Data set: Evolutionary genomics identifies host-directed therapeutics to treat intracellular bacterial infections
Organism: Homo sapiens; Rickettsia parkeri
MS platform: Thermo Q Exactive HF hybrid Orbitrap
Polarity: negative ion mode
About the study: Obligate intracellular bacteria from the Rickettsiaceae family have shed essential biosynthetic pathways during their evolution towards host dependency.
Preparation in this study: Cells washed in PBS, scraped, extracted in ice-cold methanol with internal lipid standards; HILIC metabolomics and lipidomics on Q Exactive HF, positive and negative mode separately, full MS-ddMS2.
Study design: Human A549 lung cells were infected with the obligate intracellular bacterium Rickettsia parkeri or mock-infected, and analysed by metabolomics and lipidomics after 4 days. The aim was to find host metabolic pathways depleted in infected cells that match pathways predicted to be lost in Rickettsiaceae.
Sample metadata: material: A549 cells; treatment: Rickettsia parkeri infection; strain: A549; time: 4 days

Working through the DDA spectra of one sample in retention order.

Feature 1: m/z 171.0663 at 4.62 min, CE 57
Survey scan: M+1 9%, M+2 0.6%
- (126.8808,3)
- (127.0764,100) = C7H11O2- (loss of CO2)
- (171.0662,24) = precursor
ID: Ion C8H11O4-, likely [M-H]- of C8H12O4; structure open.

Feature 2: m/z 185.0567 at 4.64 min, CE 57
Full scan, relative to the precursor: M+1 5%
- (57.0345,10) = C3H5O- (loss of C4H4N2O3)
- (70.9292,2)
- (71.0251,11) = C2H3N2O- (loss of C5H6O3)
- (74.0247,100) = C2H4NO2- (loss of C5H5NO2)
- (82.0297,6) = C4H4NO- (loss of C3H5NO3)
- (84.0454,15) = C4H6NO- (loss of C3H3NO3)
- (99.0564,11) = C4H7N2O- (loss of C3H2O3)
- (100.0041,48) = C3H2NO3- (loss of C4H7NO)
- (141.0674,4)
- (185.0576,8) = precursor
ID: Composition C7H9N2O4-; not identified further. May be an in-source fragment.

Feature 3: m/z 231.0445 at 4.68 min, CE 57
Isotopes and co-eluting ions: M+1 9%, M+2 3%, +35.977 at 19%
- (71.0249,6) = C2H3N2O- (loss of C6H8O3S)
- (74.0247,60) = C2H4NO2- (loss of C6H7NO2S)
- (84.0453,10) = C4H6NO- (loss of C4H5NO3S)
- (86.0438,5)
- (99.0562,5) = C4H7N2O- (loss of C4H4O3S)
- (100.0041,36) = C3H2NO3- (loss of C5H9NOS)
- (109.0405,23) = C5H5N2O- (loss of C3H6O3S)
- (123.0564,6) = C6H7N2O- (loss of C2H4O3S)
- (153.0674,7) = C7H9N2O2- (loss of CH2O2S)
- (157.1838,5)
- (176.8134,5)
- (185.0569,100) = C7H9N2O4- (loss of CH2S)
- (197.0554,7)
ID: Ion C8H11N2O4S-, likely [M-H]- of C8H12N2O4S; structure open.
Chance of each structure for C8H12N2O4S [M-H]-: 2-[(3-acetyl-1,3-thiazolidine-4-carbonyl)amino]acetic acid, CC(=O)N1CSCC1C(=O)NCC(=O)O (0.34) | something else (0.66)

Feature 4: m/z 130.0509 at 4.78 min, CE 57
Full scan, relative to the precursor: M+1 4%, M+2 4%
- (88.0404,100) = C3H6NO2- (loss of C2H2O)
- (130.0507,6) = precursor
ID: Composition C5H8NO3-; not identified further.

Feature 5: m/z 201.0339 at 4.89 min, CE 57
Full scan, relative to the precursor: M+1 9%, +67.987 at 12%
- (74.0249,37) = C2H4NO2- (loss of C5H5NOS)
- (82.0301,10) = C4H4NO- (loss of C3H5NO2S)
- (111.0279,15) = C6H7S- (loss of CH2N2O3)
- (123.0565,89) = C6H7N2O- (loss of CH2O2S)
- (167.0464,100) = C7H7N2O3- (loss of H2S)
- (181.8495,10)
ID: Ion C7H9N2O3S-, likely [M-H]- of C7H10N2O3S; structure open.

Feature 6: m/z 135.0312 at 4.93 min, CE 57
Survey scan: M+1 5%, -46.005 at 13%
- (65.0144,17) = C3HN2- (loss of C2H2N2O)
- (66.0097,6)
- (92.0254,100) = C4H2N3- (loss of HNCO)
- (133.0153,3)
- (135.0312,76) = precursor
ID: Composition C5H3N4O-; not identified further.

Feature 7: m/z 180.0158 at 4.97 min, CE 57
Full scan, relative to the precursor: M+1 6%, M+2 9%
- (63.9623,100)
- (88.0226,30) = C3H6NS- (loss of C2H4O2S)
- (92.9200,6)
- (96.0655,2)
- (110.8708,3)
- (129.9876,3)
- (132.0486,24) = C5H10NOS- (loss of OS)
- (136.9103,3)
ID: Tentative composition C5H10NO2S2-.

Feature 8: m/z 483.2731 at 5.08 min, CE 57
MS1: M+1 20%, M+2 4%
- (78.9590,52) = O3P-
- (104.9221,6)
- (152.9960,32) = C3H6O5P-
- (213.1159,6)
- (227.0327,9) = C6H12O7P-
- (255.2328,82) = C16H31O2-
- (483.2726,100) = precursor
ID: Level 3: LPG 16:0 | C22H45O9P | [M-H]-. The spectrum gives chain length, not branching or attachment site.

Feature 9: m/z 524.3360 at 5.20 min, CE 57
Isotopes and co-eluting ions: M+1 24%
- (54.9428,4)
- (78.9591,100) = O3P-
- (152.9958,5) = C3H6O5P-
- (168.0435,10) = C4H11NO4P-
- (224.0683,11) = C7H15NO5P-
- (239.2370,12) = C16H31O-
- (464.3149,91) = C23H47NO6P- (loss of C2H4O2)
ID: Composition C25H51NO8P-; not identified further.

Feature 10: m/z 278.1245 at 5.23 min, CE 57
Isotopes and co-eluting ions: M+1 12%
- (75.0512,3)
- (87.0088,100) = C3H3O3- (loss of C8H17NO4)
- (107.0836,3)
- (109.0707,3)
- (162.0643,4)
- (220.8503,4)
- (246.2818,4)
- (255.1369,4)
ID: Composition C11H20NO7-; not identified further.

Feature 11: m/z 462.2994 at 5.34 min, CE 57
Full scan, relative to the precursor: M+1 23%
- (78.9591,96) = O3P-
- (140.0114,14) = C2H7NO4P-
- (152.9937,4)
- (196.0373,9) = C5H11NO5P-
- (217.1658,12)
- (265.2532,4) = C18H33O- (loss of C5H12NO5P)
- (302.7002,7)
- (462.2995,100) = precursor
ID: Ion C23H45NO6P-, likely [M-H]- of C23H46NO6P; structure open. Likely class: Glycerophospholipids.

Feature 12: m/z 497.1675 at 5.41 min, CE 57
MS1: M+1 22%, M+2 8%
- (79.9574,29)
- (84.8883,3)
- (93.0344,25) = C6H5O-
- (108.0217,53) = C6H4O2-•
- (171.9836,79) = C6H4O4S-•
- (172.9913,10) = C6H5O4S-
- (216.8732,9)
- (289.0528,3)
- (302.6862,3)
- (306.9037,2)
- (417.2100,5) = C24H33O4S- (loss of SO3)
- (497.1678,100) = precursor
ID: Ion C24H33O7S2-, likely [M-H]- of C24H34O7S2; structure open. Likely class: Benzene and substituted derivatives.
Chance of each structure for C24H34O7S2 [M-H]-: 4-dodecyl-2-(4-sulfophenoxy)benzenesulfonic acid, CCCCCCCCCCCCc1ccc(S(=O)(=O)O)c(Oc2ccc(S(=O)(=O)O)cc2)c1 (0.22) | 2-dodecyl-4-(4-sulfophenoxy)benzenesulfonic acid, CCCCCCCCCCCCc1cc(Oc2ccc(S(=O)(=O)O)cc2)ccc1S(=O)(=O)O (0.07) | 2-dodecyl-6-(4-sulfophenoxy)benzenesulfonic acid, CCCCCCCCCCCCc1cccc(Oc2ccc(S(=O)(=O)O)cc2)c1S(=O)(=O)O (0.07) | 2-dodecyl-3-(2-sulfophenoxy)benzenesulfonic acid, CCCCCCCCCCCCc1c(Oc2ccccc2S(=O)(=O)O)cccc1S(=O)(=O)O (0.05) | 5-dodecyl-2-(4-sulfophenoxy)benzenesulfonic acid, CCCCCCCCCCCCc1ccc(Oc2ccc(S(=O)(=O)O)cc2)c(S(=O)(=O)O)c1 (0.04) | something else (0.55)

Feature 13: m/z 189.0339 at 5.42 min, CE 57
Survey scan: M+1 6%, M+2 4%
- (70.0298,10) = C3H4NO- (loss of C3H5NO2S)
- (74.0247,86) = C2H4NO2- (loss of C4H5NOS)
- (93.0458,2)
- (96.0330,12) = C4H4N2O-•
- (99.0563,26) = C4H7N2O- (loss of C2H2O2S)
- (109.0408,2)
- (111.0563,23) = C5H7N2O- (loss of CH2O2S)
- (143.0461,69) = C5H7N2O3- (loss of CH2S)
- (155.0462,100) = C6H7N2O3- (loss of H2S)
- (189.0338,24) = precursor
ID: Composition C6H9N2O3S-; not identified further.

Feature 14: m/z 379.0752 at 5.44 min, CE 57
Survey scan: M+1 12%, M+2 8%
- (74.0247,46) = C2H4NO2-
- (99.0565,8) = C4H7N2O-
- (99.0680,3)
- (111.0565,9) = C5H7N2O-
- (143.0458,30) = C5H7N2O3-
- (155.0461,56) = C6H7N2O3-
- (155.0852,3)
- (187.0197,3)
- (189.0339,100) = C6H9N2O3S- (loss of C6H10N2O3S)
ID: Composition C12H19N4O6S2-; not identified further.

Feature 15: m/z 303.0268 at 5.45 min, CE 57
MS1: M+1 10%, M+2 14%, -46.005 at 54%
- (54.0179,19)
- (68.9956,100) = CF3-
- (112.9851,93) = C2F3O2- (loss of C6H10N2O3S)
- (225.2034,25)
ID: Composition C8H10F3N2O5S-; not identified further. This ion alone may not settle the call.

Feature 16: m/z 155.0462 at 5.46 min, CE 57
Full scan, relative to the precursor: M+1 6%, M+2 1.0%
- (60.0579,4)
- (66.0346,5) = C4H4N- (loss of C2H3NO3)
- (70.0299,100) = C3H4NO- (loss of C3H3NO2)
- (81.0454,6) = C4H5N2- (loss of C2H2O3)
- (87.0085,9) = C3H3O3- (loss of C3H4N2)
- (93.0457,18) = C5H5N2- (loss of CH2O3)
- (94.0296,20) = C5H4NO- (loss of CH3NO2)
- (95.0254,7) = C4H3N2O- (loss of C2H4O2)
- (96.0329,47) = C4H4N2O-•
- (108.9645,5)
- (109.0409,31) = C5H5N2O- (loss of CH2O2)
- (111.0561,61) = C5H7N2O- (loss of CO2)
- (128.0230,5)
- (155.0464,42) = precursor
ID: Composition C6H7N2O3-; not identified further.

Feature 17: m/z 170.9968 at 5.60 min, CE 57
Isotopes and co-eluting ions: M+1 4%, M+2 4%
- (59.0138,7) = C2H3O2- (loss of CH4O4S)
- (79.9573,7)
- (96.9601,100) = HO4S- (loss of C3H6O2)
- (104.9952,3)
- (124.8906,3)
- (126.8809,61)
- (127.0761,3)
- (131.1702,3)
- (157.8608,4)
- (170.9967,81) = precursor
ID: Composition C3H7O6S-; not identified further.

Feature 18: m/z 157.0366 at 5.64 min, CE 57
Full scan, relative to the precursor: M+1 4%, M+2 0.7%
- (59.0249,9)
- (71.0249,11) = C2H3N2O- (loss of C2H2N2O2)
- (72.9116,3)
- (76.8895,4)
- (97.0043,100) = C3HN2O2- (loss of CH4N2O)
- (114.0308,84) = C3H4N3O2- (loss of HNCO)
- (140.0094,5) = C4H2N3O3- (loss of NH3)
- (157.0364,9) = precursor
ID: Neutral formula C4H6N4O3 ([M-H]-); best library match Allantoin, SMILES N=C(O)NC1N=C(O)N=C1O. The spectrum does not separate it from allantonin (NC(=O)Nc1[nH]c(=O)[nH]c1O).

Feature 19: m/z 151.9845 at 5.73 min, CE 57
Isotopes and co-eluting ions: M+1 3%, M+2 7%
- (57.9755,3)
- (63.9624,100)
- (71.9912,6) = C2H2NS- (loss of CH4O2S)
- (104.0176,42) = C3H6NOS- (loss of OS)
ID: Ion C3H6NO2S2-, likely [M-H]- of C3H7NO2S2; structure open.
Chance of each structure for C3H7NO2S2 [M-H]-: dimethylamino(sulfanylidene)methanesulfinic acid, CN(C)C(=S)S(=O)O (0.41) | something else (0.59)

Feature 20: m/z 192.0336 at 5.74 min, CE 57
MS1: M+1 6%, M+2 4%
- (71.0138,7) = C3H3O2- (loss of C3H7NO2S)
- (105.0016,4) = C3H5O2S- (loss of C3H5NO2)
- (114.0560,100) = C5H8NO2- (loss of CH2O2S)
- (158.0455,6) = C6H8NO4- (loss of H2S)
- (192.0334,10) = precursor
ID: Ion C6H10NO4S-, likely [M-H]- of C6H11NO4S; structure open.
Chance of each structure for C6H11NO4S [M-H]-: 2-(1-carboxyethylamino)-3-sulfanylpropanoic acid, CC(NC(CS)C(=O)O)C(=O)O (0.16) | 2-(2-sulfanylethylamino)butanedioic acid, O=C(O)CC(NCCS)C(=O)O (0.05) | something else (0.79)

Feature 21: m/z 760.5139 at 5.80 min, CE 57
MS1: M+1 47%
- (78.9590,100) = O3P-
- (96.9693,4)
- (152.9955,22) = C3H6O5P-
- (253.2169,11) = C16H29O2-
- (255.2331,11) = C16H31O2-
- (281.2483,6) = C18H33O2-
- (283.2641,29) = C18H35O2-
- (389.2074,5)
- (391.2238,6)
- (419.2570,14) = C21H40O6P-
- (437.2658,5) = C21H42O7P-
- (673.4811,59) = C37H70O8P- (loss of C3H5NO2)
- (760.5128,13) = precursor
ID: Level 3: PS 34:1 | C40H76NO10P | [M-H]-. Only the total of carbons and double bonds is known.

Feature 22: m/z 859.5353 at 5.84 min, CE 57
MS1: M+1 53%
- (78.9590,100) = O3P-
- (96.9697,10) = H2O4P-
- (152.9957,10) = C3H6O5P-
- (241.0120,15) = C6H10O8P-
- (255.2332,13) = C16H31O2-
- (277.2160,3)
- (279.2323,4) = C18H31O2-
- (281.2485,6) = C18H33O2-
- (283.2647,9) = C18H35O2-
- (305.2478,5) = C20H33O2-
- (859.5333,5) = precursor
ID: [M-H]- of PI 36:3, C45H81O13P.

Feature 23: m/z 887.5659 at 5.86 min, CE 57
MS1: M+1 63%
- (78.9590,100) = O3P-
- (96.9697,14) = H2O4P-
- (152.9951,14) = C3H6O5P-
- (220.1948,5)
- (222.8632,3)
- (239.7974,3)
- (241.0117,14) = C6H10O8P-
- (267.1844,3)
- (283.2643,19) = C18H35O2-
- (305.2487,7) = C20H33O2-
- (345.3188,3)
- (374.9338,3)
- (479.1897,4)
- (705.4533,3)
ID: Ion C47H84O13P-, likely [M-H]- of C47H85O13P; structure open.

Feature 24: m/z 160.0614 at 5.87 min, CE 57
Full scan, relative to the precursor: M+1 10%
- (84.0944,16)
- (88.0403,82) = C3H6NO2- (loss of C3H4O2)
- (92.0450,16)
- (116.0720,23) = C5H10NO2- (loss of CO2)
- (160.0620,100) = precursor
ID: Ion C6H10NO4-, likely [M-H]- of C6H11NO4; structure open.
Chance of each structure for C6H11NO4 [M-H]-: 2-(2-hydroxypropanoylamino)propanoic acid, CC(O)C(=O)NC(C)C(=O)O (0.22) | 3-(2-carboxyethylamino)propanoic acid, O=C(O)CCNCCC(=O)O (0.07) | something else (0.71)

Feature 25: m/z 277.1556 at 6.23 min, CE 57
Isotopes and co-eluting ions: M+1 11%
- (129.1031,32) = C6H13N2O- (loss of C9H8O2)
- (147.0449,11) = C9H7O2- (loss of C6H14N2O)
- (147.1953,4)
- (160.1737,5)
- (164.0724,6) = C9H10NO2- (loss of C6H11NO)
- (192.9883,5)
- (274.0171,4)
- (277.1559,100) = precursor
ID: Composition C15H21N2O3-; not identified further. Likely class: Carboxylic acids and derivatives.

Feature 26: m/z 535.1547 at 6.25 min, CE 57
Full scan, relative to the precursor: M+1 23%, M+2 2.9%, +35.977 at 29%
- (92.0254,12) = C4H2N3-
- (108.0204,7) = C4H2N3O-
- (126.0311,11) = C4H4N3O2-
- (135.0313,86) = C5H3N4O-
- (195.9888,4)
- (267.0735,100) = C10H11N4O5-
- (294.8091,4)
ID: Composition C20H23N8O10-; not identified further.

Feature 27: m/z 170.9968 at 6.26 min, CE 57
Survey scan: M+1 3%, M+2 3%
- (59.0137,6) = C2H3O2- (loss of CH4O4S)
- (79.9572,5)
- (91.0401,2)
- (96.9601,100) = HO4S- (loss of C3H6O2)
- (126.8809,4)
- (170.9968,90) = precursor
ID: Composition C3H7O6S-; not identified further.

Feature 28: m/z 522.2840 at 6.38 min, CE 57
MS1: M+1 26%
- (78.9590,100) = O3P-
- (96.9695,6) = H2O4P-
- (152.9957,97) = C3H6O5P-
- (171.0063,4) = C3H8O6P-
- (216.9117,2)
- (435.2516,48) = C21H40O7P- (loss of C3H5NO2)
- (522.2833,18) = precursor
ID: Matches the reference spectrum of LPS 18:1: C24H46NO9P, ion [M-H]-. Double-bond position and branching are not determined.

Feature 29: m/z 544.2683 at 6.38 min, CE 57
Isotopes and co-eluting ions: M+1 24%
- (78.9590,100) = O3P-
- (96.9696,6) = H2O4P-
- (147.1338,2)
- (152.9958,82) = C3H6O5P-
- (171.0065,4)
- (342.8440,2)
- (457.2361,26) = C23H38O7P- (loss of C3H5NO2)
- (544.2678,20) = precursor
ID: [M-H]- of LPS 20:4, C26H44NO9P.
